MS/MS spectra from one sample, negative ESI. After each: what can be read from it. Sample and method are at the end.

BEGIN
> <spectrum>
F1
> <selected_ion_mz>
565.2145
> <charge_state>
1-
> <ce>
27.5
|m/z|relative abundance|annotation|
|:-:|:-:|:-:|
|59.014|300|C2H3O2-|
|71.014|72|C3H3O2-|
|75.009|36||
|85.030|76|C4H5O2-|
|89.025|45|C3H5O3-|
|96.960|62||
|101.024|31||
|113.025|30||
|135.045|23||
|137.024|69|C7H5O3-|
|164.048|23||
|165.019|396|C8H5O4-|
|179.071|54|C10H11O3-|
|180.043|321|C9H8O4-•|
|191.020|23||
|191.056|26||
|195.066|1000|C10H11O4-|
|196.070|23||
|209.031|44|C6H9O8-|
|227.092|32||
|243.087|165|C11H15O6-|
|403.198|28||
END
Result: Ion C24H37O15-; neutral C23H36O13, RDBE 6; structure open.

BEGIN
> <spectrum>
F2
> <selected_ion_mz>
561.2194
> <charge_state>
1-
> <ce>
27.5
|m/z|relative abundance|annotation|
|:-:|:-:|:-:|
|57.035|667|C3H5O-|
|59.014|706|C2H3O2-|
|67.019|57|C4H3O-|
|71.014|136|C3H3O2-|
|85.030|171|C4H5O2-|
|89.025|75|C3H5O3-|
|93.035|356|C6H5O-|
|96.960|221||
|99.045|628|C5H7O2-|
|101.025|170|C4H5O3-|
|113.024|55|C5H5O3-|
|125.025|216|C6H5O3-|
|133.030|221|C8H5O2-|
|134.038|60||
|135.046|82|C8H7O2-|
|137.025|117|C7H5O3-|
|173.046|1000|C7H9O5-|
|177.019|171|C9H5O4-|
|178.027|67||
|191.056|156|C7H11O6-|
|193.051|113|C10H9O4-|
|351.073|63||
END
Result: Ion formula probably C25H37O14-. Confidence 0.83.

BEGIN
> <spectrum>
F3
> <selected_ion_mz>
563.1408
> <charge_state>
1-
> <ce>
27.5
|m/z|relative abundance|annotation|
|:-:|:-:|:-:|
|59.014|28|C2H3O2-|
|85.030|56|C4H5O2-|
|96.960|84||
|117.035|56|C8H5O-|
|135.045|28|C8H7O2-|
|283.061|33|C16H11O5-|
|295.062|53|C17H11O5-|
|296.068|32||
|297.077|209|C17H13O5-|
|323.056|41|C18H11O6-|
|325.072|103|C18H13O6-|
|328.059|41||
|337.072|34|C19H13O6-|
|353.067|423|C19H13O7-|
|365.066|64||
|383.077|305|C20H15O8- (C6H12O6 lost)|
|413.088|31|C21H17O9- (C5H10O5 lost)|
|425.087|33||
|443.098|72|C22H19O10- (C4H8O4 lost)|
|473.108|116||
|503.120|42|C24H23O12- (C2H4O2 lost)|
|563.141|1000|precursor|
END
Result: [M-H]- of C26H28O14: O=c1cc(-c2ccc(O)cc2)oc2c(C3OC(CO)C(O)C(O)C3O)c(O)c(C3OC(CO)C(O)C3O)c(O)c12, or an isomer much like it. Confidence 0.99.
Possible structures for C26H28O14 [M-H]- (probability): 0.14 Schaftoside, O=c1cc(-c2ccc(O)cc2)oc2c(C3OCC(O)C(O)C3O)c(O)c(C3OC(CO)C(O)C(O)C3O)c(O)c12; 0.11 Isoschaftoside, O=c1cc(-c2ccc(O)cc2)oc2c(C3OC(CO)C(O)C(O)C3O)c(O)c(C3OCC(O)C(O)C3O)c(O)c12; 0.05 Apigenin 6-C-glucoside 8-C-arabinoside, O=c1cc(-c2ccc(O)cc2)oc2c(C3OC(CO)C(O)C3O)c(O)c(C3OC(CO)C(O)C(O)C3O)c(O)c12; 0.03 O=c1cc(-c2ccc(O)cc2)oc2c(C3OC(CO)C(O)C(O)C3O)c(O)c(C3OC(CO)C(O)C3O)c(O)c12; 0.67 something else

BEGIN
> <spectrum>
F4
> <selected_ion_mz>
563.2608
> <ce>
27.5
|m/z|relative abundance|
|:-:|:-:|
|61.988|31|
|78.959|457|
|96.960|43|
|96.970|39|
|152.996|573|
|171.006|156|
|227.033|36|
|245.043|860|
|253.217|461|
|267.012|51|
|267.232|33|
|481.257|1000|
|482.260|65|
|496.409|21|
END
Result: No annotation.

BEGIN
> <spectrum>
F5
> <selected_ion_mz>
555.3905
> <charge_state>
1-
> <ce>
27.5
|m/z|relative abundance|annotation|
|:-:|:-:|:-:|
|61.988|22||
|71.014|18||
|71.050|37|C4H7O-|
|97.029|26||
|97.066|26||
|99.009|173|C4H3O3-|
|125.097|103|C8H13O-|
|163.113|87|C11H15O-|
|181.123|174|C11H17O2-|
|197.119|19||
|199.134|371|C11H19O3-|
|207.103|285|C12H15O3-|
|225.113|668|C12H17O4-|
|226.117|26||
|243.124|128|C12H19O5-|
|255.233|866|C16H31O2-|
|256.237|33||
|299.149|52||
|317.160|183|C15H25O7-|
|555.390|1000|precursor|
END
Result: The ion is C31H55O8-. Confidence 0.99.

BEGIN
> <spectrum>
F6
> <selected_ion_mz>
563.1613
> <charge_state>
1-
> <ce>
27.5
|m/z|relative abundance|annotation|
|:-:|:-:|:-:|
|59.014|229|C2H3O2-|
|71.014|222|C3H3O2-|
|75.009|535|C2H3O3-|
|85.030|200|C4H5O2-|
|87.009|332|C3H3O3-|
|89.025|105|C3H5O3-|
|96.960|124||
|101.025|108|C4H5O3-|
|105.019|330|C3H5O4-|
|111.009|122|C5H3O3-|
|149.025|236|C8H5O3-|
|164.048|245|C9H8O3-•|
|190.027|275|C10H6O4-•|
|191.055|90||
|205.051|352|C11H9O4-|
|221.082|105|C12H13O4-|
|223.061|357|C11H11O5-|
|265.072|304|C13H13O6-|
|357.104|553|C12H21O12-|
|427.126|89|C19H23O11- (C4H8O5 lost)|
|545.151|145|C23H29O15- (H2O lost)|
|563.161|1000|precursor|
END
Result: Ion C23H31O16-, likely [M-H]- of C23H32O16; structure open. Confidence 0.98.
Possible structures for C23H32O16 [M-H]- (probability): 0.16 COc1cc(C=CC(=O)OCC2OC(OCC(O)C(O)C(O)C(O)C(=O)O)C(O)C(O)C2O)cc(OC)c1O (in silico); 0.84 something else

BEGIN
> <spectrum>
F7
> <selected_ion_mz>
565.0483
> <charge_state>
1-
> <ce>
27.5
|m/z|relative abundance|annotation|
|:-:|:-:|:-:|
|78.959|1000|O3P-|
|96.970|345|H2O4P-|
|111.020|75|C4H3N2O2-|
|138.980|25|C2H4O5P-|
|150.981|21|C3H4O5P-|
|158.926|157||
|211.001|44|C5H8O7P-|
|241.012|87|C6H10O8P-|
|272.958|44|C5H7O9P2-|
|280.024|22|C8H11NO8P-|
|320.978|25|C6H11O11P2-|
|323.029|593|C9H12N2O9P-|
|324.031|21||
|378.811|21||
|380.809|27||
|384.985|43|C9H11N2O11P2- (C6H12O6 lost)|
|420.822|35||
|422.820|52||
|565.048|226|precursor|
END
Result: Neutral formula C15H24N2O17P2 ([M-H]-); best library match Uridine diphosphate glucose, SMILES O=c1ccn(C2OC(COP(=O)(O)OP(=O)(O)OC3OC(CO)C(O)C(O)C3O)C(O)C2O)c(=O)[nH]1. A positional isomer or stereoisomer could give the same spectrum.

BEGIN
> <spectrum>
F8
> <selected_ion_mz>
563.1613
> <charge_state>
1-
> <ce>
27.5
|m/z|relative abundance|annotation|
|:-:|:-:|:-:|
|59.014|229|C2H3O2-|
|71.014|222|C3H3O2-|
|75.009|535|C2H3O3-|
|85.030|200|C4H5O2-|
|87.009|332|C3H3O3-|
|89.025|105|C3H5O3-|
|96.960|124||
|101.025|108|C4H5O3-|
|105.019|330|C3H5O4-|
|111.009|122|C5H3O3-|
|149.025|236|C8H5O3-|
|164.048|245|C9H8O3-•|
|190.027|275|C10H6O4-•|
|191.055|90||
|205.051|352|C11H9O4-|
|221.082|105|C12H13O4-|
|223.061|357|C11H11O5-|
|265.072|304|C13H13O6-|
|357.104|553|C12H21O12-|
|427.126|89|C19H23O11- (C4H8O5 lost)|
|545.151|145|C23H29O15- (H2O lost)|
|563.161|1000|precursor|
END
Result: Ion C23H31O16-, likely [M-H]- of C23H32O16; structure open. Confidence 0.98.
Possible structures for C23H32O16 [M-H]- (probability): 0.16 COc1cc(C=CC(=O)OCC2OC(OCC(O)C(O)C(O)C(O)C(=O)O)C(O)C(O)C2O)cc(OC)c1O (in silico); 0.84 something else

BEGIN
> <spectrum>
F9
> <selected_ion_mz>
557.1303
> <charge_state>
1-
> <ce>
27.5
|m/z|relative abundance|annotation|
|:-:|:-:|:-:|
|59.014|84|C2H3O2-|
|61.988|94||
|71.014|54|C3H3O2-|
|93.035|76|C6H5O-|
|117.035|56|C8H5O-|
|137.025|68|C7H5O3-|
|149.024|47|C8H5O3-|
|161.024|44|C9H5O3-|
|173.046|70|C7H9O5-|
|233.046|69|C12H9O5-|
|247.061|93|C13H11O5-|
|275.057|732|C14H11O6-|
|283.062|130|C16H11O5-|
|287.057|60|C15H11O6-|
|305.067|297|C15H13O7-|
|311.057|152|C17H11O6-|
|317.067|112|C16H13O7-|
|341.066|68||
|347.077|48|C17H15O8-|
|395.099|316|C18H19O10- (C9H6O3 lost)|
|437.094|105||
|557.130|1000|precursor|
END
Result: The ion is C27H25O13-. Confidence 0.99.

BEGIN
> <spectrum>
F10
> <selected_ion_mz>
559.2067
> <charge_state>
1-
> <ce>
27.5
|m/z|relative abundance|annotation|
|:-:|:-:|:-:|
|59.014|32|C2H3O2-|
|71.014|75|C3H3O2-|
|78.986|45|CH3O2S-|
|79.957|75||
|80.965|542|HO3S-|
|85.029|34|C4H5O2-|
|87.009|31|C3H3O3-|
|93.035|30|C6H5O-|
|94.981|121|CH3O3S-|
|101.025|32|C4H5O3-|
|106.981|32|C2H3O3S-|
|111.009|29|C5H3O3-|
|122.976|38|C2H3O4S-|
|125.025|31|C6H5O3-|
|134.976|34|C3H3O4S-|
|148.991|46|C4H5O4S-|
|152.986|57|C3H5O5S-|
|164.986|100|C4H5O5S-|
|173.046|85|C7H9O5-|
|206.997|30|C6H7O6S-|
|225.008|187|C6H9O7S-|
|559.207|1000|precursor|
END
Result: Ion C22H39O14S-, likely [M-H]- of C22H40O14S; structure open. Confidence 0.92.

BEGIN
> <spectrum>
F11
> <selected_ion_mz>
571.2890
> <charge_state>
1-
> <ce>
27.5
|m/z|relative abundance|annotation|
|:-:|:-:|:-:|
|59.014|18||
|78.959|809|O3P-|
|96.960|24||
|96.970|155|H2O4P-|
|152.996|733|C3H6O5P-|
|223.002|19||
|241.012|325|C6H10O8P-|
|255.233|818|C16H31O2-|
|256.236|31||
|315.048|114|C9H16O10P-|
|391.226|54|C19H36O6P- (C6H12O6 lost)|
|409.237|29||
|571.289|1000|precursor|
END
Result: [M-H]- of LPI 16:0, C25H49O12P (rule-based lipid annotation).

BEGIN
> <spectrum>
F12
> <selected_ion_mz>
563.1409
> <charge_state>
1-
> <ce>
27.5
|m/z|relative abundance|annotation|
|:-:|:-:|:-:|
|85.030|33|C4H5O2-|
|117.035|50|C8H5O-|
|135.045|25|C8H7O2-|
|283.062|32|C16H11O5-|
|295.062|37|C17H11O5-|
|296.069|28||
|297.077|180|C17H13O5-|
|309.075|28||
|311.057|46|C17H11O6-|
|323.056|37|C18H11O6-|
|325.072|96|C18H13O6-|
|328.059|27||
|337.072|32|C19H13O6-|
|353.067|363|C19H13O7-|
|354.070|23||
|365.066|42||
|383.078|215|C20H15O8- (C6H12O6 lost)|
|395.076|30||
|413.090|28|C21H17O9- (C5H10O5 lost)|
|443.099|113|C22H19O10- (C4H8O4 lost)|
|473.109|74|C23H21O11- (C3H6O3 lost)|
|563.141|1000|precursor|
END
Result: [M-H]- of C26H28O14: O=c1cc(-c2ccc(O)cc2)oc2c(C3OC(CO)C(O)C(O)C3O)c(O)c(C3OC(CO)C(O)C3O)c(O)c12, or an isomer much like it. Confidence 0.99.
Possible structures for C26H28O14 [M-H]- (probability): 0.14 Schaftoside, O=c1cc(-c2ccc(O)cc2)oc2c(C3OCC(O)C(O)C3O)c(O)c(C3OC(CO)C(O)C(O)C3O)c(O)c12; 0.11 Isoschaftoside, O=c1cc(-c2ccc(O)cc2)oc2c(C3OC(CO)C(O)C(O)C3O)c(O)c(C3OCC(O)C(O)C3O)c(O)c12; 0.05 Apigenin 6-C-glucoside 8-C-arabinoside, O=c1cc(-c2ccc(O)cc2)oc2c(C3OC(CO)C(O)C3O)c(O)c(C3OC(CO)C(O)C(O)C3O)c(O)c12; 0.03 O=c1cc(-c2ccc(O)cc2)oc2c(C3OC(CO)C(O)C(O)C3O)c(O)c(C3OC(CO)C(O)C3O)c(O)c12; 0.67 something else

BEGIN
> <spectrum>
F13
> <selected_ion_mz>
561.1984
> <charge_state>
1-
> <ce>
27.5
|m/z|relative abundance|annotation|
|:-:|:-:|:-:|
|59.014|159|C2H3O2-|
|61.988|40||
|71.014|79|C3H3O2-|
|83.014|504|C4H3O2-|
|85.030|88|C4H5O2-|
|89.025|73|C3H5O3-|
|101.024|49|C4H5O3-|
|113.025|29||
|121.030|79|C7H5O2-|
|122.038|112|C7H6O2-•|
|123.046|44|C7H7O2-|
|129.020|41|C5H5O4-|
|136.053|29||
|137.061|84|C8H9O2-|
|147.045|34||
|191.056|32||
|221.082|44|C12H13O4-|
|293.046|52|C17H9O5-|
|342.111|55||
|357.134|1000|C20H21O6-|
|358.138|67||
|397.093|39||
END
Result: Ion C28H33O12-, likely [M-H]- of C28H34O12; structure open. Confidence 0.92.

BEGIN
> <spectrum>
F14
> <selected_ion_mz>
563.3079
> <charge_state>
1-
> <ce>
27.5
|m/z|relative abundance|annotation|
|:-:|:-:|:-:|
|59.014|326|C2H3O2-|
|61.988|186||
|71.014|163|C3H3O2-|
|85.030|171|C4H5O2-|
|89.024|85|C3H5O3-|
|93.035|102|C6H5O-|
|101.025|115|C4H5O3-|
|160.017|93||
|171.103|135|C9H15O3-|
|173.046|219|C7H9O5-|
|175.040|74|C10H7O3-|
|191.056|433|C7H11O6-|
|211.134|193|C12H19O3-|
|229.145|140|C12H21O4-|
|253.093|333|C9H17O8-|
|283.134|92|C18H19O3-|
|309.149|97|C20H21O3-|
|327.162|115||
|327.218|1000|C18H31O5-|
|345.171|141||
|371.150|351||
|503.323|150||
END
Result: The ion is C27H47O12-. Confidence 0.97.

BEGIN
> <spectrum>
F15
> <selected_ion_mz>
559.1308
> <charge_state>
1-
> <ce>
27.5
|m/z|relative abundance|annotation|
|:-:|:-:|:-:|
|59.014|174|C2H3O2-|
|69.925|117||
|71.014|132|C3H3O2-|
|93.035|100|C6H5O-|
|96.960|502||
|109.030|425|C6H5O2-|
|111.009|112|C5H3O3-|
|121.030|140|C7H5O2-|
|135.045|1000|C8H7O2-|
|149.061|385|C9H9O2-|
|161.061|219|C10H9O2-|
|173.046|311|C7H9O5-|
|174.032|110|C10H6O3-•|
|179.035|100|C9H7O4-|
|189.056|600|C11H9O3-|
|191.056|109|C7H11O6-|
|207.067|499|C11H11O4-|
|223.062|130|C11H11O5-|
|231.066|103|C13H11O4-|
|239.056|116|C11H11O6-|
|411.130|117|C19H23O10- (C4H4O6 lost)|
|455.120|242|C20H23O12- (C3H4O4 lost)|
END
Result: Ion C23H27O16-, likely [M-H]- of C23H28O16; structure open. Confidence 0.93.

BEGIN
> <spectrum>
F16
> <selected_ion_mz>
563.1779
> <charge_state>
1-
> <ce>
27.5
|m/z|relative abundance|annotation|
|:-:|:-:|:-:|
|59.014|139|C2H3O2-|
|71.014|85|C3H3O2-|
|85.030|107|C4H5O2-|
|93.035|86|C6H5O-|
|149.025|94|C8H5O3-|
|151.040|96|C8H7O3-|
|162.032|366|C9H6O3-•|
|173.046|168|C7H9O5-|
|175.004|80||
|177.056|116|C10H9O3-|
|180.043|785|C9H8O4-•|
|187.040|100|C11H7O3-|
|190.027|197|C10H6O4-•|
|191.056|237|C7H11O6-|
|195.066|1000|C10H11O4-|
|205.051|306|C11H9O4-|
|223.061|97|C11H11O5-|
|327.161|84|C20H23O4-|
|345.171|182|C20H25O5-|
|367.104|576|C17H19O9- (C10H12O4 lost)|
|371.150|113|C21H23O6- (C6H8O7 lost)|
|545.168|83|C27H29O12- (H2O lost)|
END
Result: The ion is C27H31O13-. Confidence 1.00.

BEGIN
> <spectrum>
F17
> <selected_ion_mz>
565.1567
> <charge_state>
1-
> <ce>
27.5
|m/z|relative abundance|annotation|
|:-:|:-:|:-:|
|59.014|769|C2H3O2-|
|71.014|865|C3H3O2-|
|85.030|135|C4H5O2-|
|89.025|1000|C3H5O3-|
|96.960|119||
|101.024|193|C4H5O3-|
|108.022|203|C6H4O2-•|
|113.025|208|C5H5O3-|
|123.045|214|C7H7O2-|
|136.017|268|C7H4O3-•|
|146.038|457|C9H6O2-•|
|148.053|303|C9H8O2-•|
|151.040|293|C8H7O3-|
|158.038|133|C10H6O2-•|
|159.046|118|C10H7O2-|
|161.061|105|C10H9O2-|
|173.061|158|C11H9O2-|
|179.056|223|C6H11O6-|
|218.022|386|C11H6O5-•|
|233.046|712|C12H9O5-|
|281.082|144|C17H13O4-|
|403.103|556|C20H19O9- (C6H10O5 lost)|
END
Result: Ion C26H29O14-, likely [M-H]- of C26H30O14; structure open. Confidence 0.99.

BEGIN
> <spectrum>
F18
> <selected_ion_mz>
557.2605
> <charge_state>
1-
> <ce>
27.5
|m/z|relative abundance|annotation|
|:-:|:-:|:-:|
|59.014|1000|C2H3O2-|
|71.014|410|C3H3O2-|
|73.030|51|C3H5O2-|
|85.030|83|C4H5O2-|
|87.009|44|C3H3O3-|
|89.025|483|C3H5O3-|
|97.030|36||
|101.025|319|C4H5O3-|
|113.025|182|C5H5O3-|
|119.035|272|C4H7O4-|
|125.025|234|C6H5O3-|
|131.035|47|C5H7O4-|
|143.035|70|C6H7O4-|
|161.046|82|C6H9O5-|
|179.056|168|C6H11O6-|
|209.118|45||
|221.066|166|C8H13O7-|
|233.155|827|C15H21O2-|
|234.158|35||
|263.077|59|C10H15O8-|
|323.099|217|C12H19O10-|
|525.272|45||
END
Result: The ion is C27H41O12-. Confidence 0.99.

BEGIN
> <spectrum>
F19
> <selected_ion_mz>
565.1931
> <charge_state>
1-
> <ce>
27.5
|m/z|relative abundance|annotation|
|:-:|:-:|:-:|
|59.014|265|C2H3O2-|
|71.014|200|C3H3O2-|
|85.030|131|C4H5O2-|
|87.009|155|C3H3O3-|
|93.035|129|C6H5O-|
|96.960|248||
|135.045|165|C8H7O2-|
|149.024|289|C8H5O3-|
|151.004|171||
|154.015|577||
|163.040|198|C9H7O3-|
|164.048|725|C9H8O3-•|
|173.046|256|C7H9O5-|
|175.004|379||
|175.040|168|C10H7O3-|
|179.071|380|C10H11O3-|
|190.027|960|C10H6O4-•|
|205.051|1000|C11H9O4-|
|223.061|287|C11H11O5-|
|367.103|636|C17H19O9- (C10H14O4 lost)|
|547.182|774|C27H31O12- (H2O lost)|
|565.193|218|precursor|
END
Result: Ion C27H33O13-, likely [M-H]- of C27H34O13; structure open. Confidence 0.94.

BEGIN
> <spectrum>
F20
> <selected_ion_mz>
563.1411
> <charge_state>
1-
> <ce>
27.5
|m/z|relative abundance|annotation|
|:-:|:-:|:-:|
|59.014|102|C2H3O2-|
|71.014|59|C3H3O2-|
|85.030|84|C4H5O2-|
|133.030|68|C8H5O2-|
|149.025|60|C8H5O3-|
|161.025|66|C9H5O3-|
|190.027|107|C10H6O4-•|
|191.056|59|C7H11O6-|
|205.051|94|C11H9O4-|
|223.062|66|C11H11O5-|
|265.072|82|C13H13O6-|
|285.041|98|C15H9O6-|
|297.041|170|C16H9O6-|
|298.049|754|C16H10O6-•|
|299.054|72||
|309.041|127|C17H9O6-|
|327.051|203|C17H11O7-|
|339.051|71|C18H11O7-|
|357.061|116||
|399.072|155|C20H15O9- (C6H12O5 lost)|
|473.109|277|C23H21O11- (C3H6O3 lost)|
|563.140|1000|precursor|
END
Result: Ion C26H27O14-, likely [M-H]- of C26H28O14; structure open. Confidence 0.97.

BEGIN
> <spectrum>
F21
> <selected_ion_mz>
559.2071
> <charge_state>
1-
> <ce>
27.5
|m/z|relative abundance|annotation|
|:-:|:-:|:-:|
|57.035|46|C3H5O-|
|59.014|55|C2H3O2-|
|71.014|89|C3H3O2-|
|78.986|47|CH3O2S-|
|79.957|90||
|80.965|587|HO3S-|
|85.030|43|C4H5O2-|
|87.009|28|C3H3O3-|
|94.981|142|CH3O3S-|
|96.960|267|HO4S-|
|99.045|43|C5H7O2-|
|101.025|47|C4H5O3-|
|106.981|28|C2H3O3S-|
|125.025|51|C6H5O3-|
|134.976|43|C3H3O4S-|
|148.992|51|C4H5O4S-|
|152.986|54|C3H5O5S-|
|164.986|106|C4H5O5S-|
|211.098|30|C11H15O4-|
|225.008|160|C6H9O7S-|
|527.182|27|C21H35O13S- (CH4O lost)|
|559.207|1000|precursor|
END
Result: Ion C22H39O14S-, likely [M-H]- of C22H40O14S; structure open. Confidence 0.92.

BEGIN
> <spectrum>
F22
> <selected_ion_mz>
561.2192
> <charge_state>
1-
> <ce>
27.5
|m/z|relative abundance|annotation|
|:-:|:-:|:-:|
|57.035|594|C3H5O-|
|59.014|1000|C2H3O2-|
|61.988|91||
|71.014|227|C3H3O2-|
|73.030|55|C3H5O2-|
|85.030|116|C4H5O2-|
|89.025|177|C3H5O3-|
|93.035|43|C6H5O-|
|96.960|114||
|99.045|540|C5H7O2-|
|101.025|243|C4H5O3-|
|113.025|121|C5H5O3-|
|119.035|81|C4H7O4-|
|125.025|255|C6H5O3-|
|161.046|46|C6H9O5-|
|173.045|61|C7H9O5-|
|191.056|61|C7H11O6-|
|193.050|51|C10H9O4-|
|282.055|50||
|293.045|43|C17H9O5-|
|489.119|84||
|501.308|86||
END
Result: Ion C25H37O14-, likely [M-H]- of C25H38O14; structure open. Confidence 0.94.

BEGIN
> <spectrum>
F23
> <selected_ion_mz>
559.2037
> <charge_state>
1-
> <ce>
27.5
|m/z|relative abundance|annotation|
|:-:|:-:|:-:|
|57.035|526|C3H5O-|
|59.014|1000|C2H3O2-|
|61.988|126||
|71.014|322|C3H3O2-|
|73.030|53|C3H5O2-|
|85.030|75|C4H5O2-|
|89.025|443|C3H5O3-|
|99.045|519|C5H7O2-|
|101.025|276|C4H5O3-|
|113.025|96|C5H5O3-|
|119.035|44|C4H7O4-|
|125.025|278|C6H5O3-|
|131.035|105|C5H7O4-|
|149.046|292|C5H9O5-|
|191.056|66|C7H11O6-|
|241.051|100|C14H9O4-|
|256.074|57||
|271.098|162|C16H15O4-|
|397.149|43||
|415.161|319|C19H27O10- (C6H8O4 lost)|
|457.171|69||
|559.209|50|precursor|
END
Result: The ion is C25H35O14-. Confidence 1.00.

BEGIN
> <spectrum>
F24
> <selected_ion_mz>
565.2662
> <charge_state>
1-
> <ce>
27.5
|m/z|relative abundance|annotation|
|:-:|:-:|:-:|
|59.014|505|C2H3O2-|
|61.988|184||
|71.014|171|C3H3O2-|
|73.030|58|C3H5O2-|
|83.014|38|C4H3O2-|
|85.030|128|C4H5O2-|
|96.960|113||
|101.025|128|C4H5O3-|
|108.022|55||
|109.030|38|C6H5O2-|
|113.025|83|C5H5O3-|
|132.022|186||
|134.038|212|C8H6O2-•|
|152.012|72||
|160.017|837||
|175.040|909|C10H7O3-|
|193.051|196|C10H9O4-|
|361.296|84||
|493.304|42||
|505.339|629||
|523.349|189||
|565.267|1000|precursor|
END
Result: The ion is C29H41O11-. Confidence 0.98.

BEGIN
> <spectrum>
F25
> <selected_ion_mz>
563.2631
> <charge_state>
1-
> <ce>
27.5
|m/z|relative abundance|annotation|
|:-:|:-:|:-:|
|59.014|709|C2H3O2-|
|61.988|378||
|93.034|196|C6H5O-|
|96.960|349||
|120.936|123||
|173.046|122|C7H9O5-|
|191.056|161|C7H11O6-|
|217.127|104||
|235.039|101|C9H12ClO5-|
|263.859|99||
|291.197|1000|C18H27O3-|
|292.201|118||
|527.288|359|C27H43O10- (HCl lost)|
|563.264|278|precursor|
END
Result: The ion is C27H44ClO10-. Confidence 0.93.

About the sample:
Organism listed for the study: Phyllostachys edulis
Instrument: Q Exactive
Dataset: Reference metabolome of Phyllostachys edulis, several tissues, redundant spectra removed
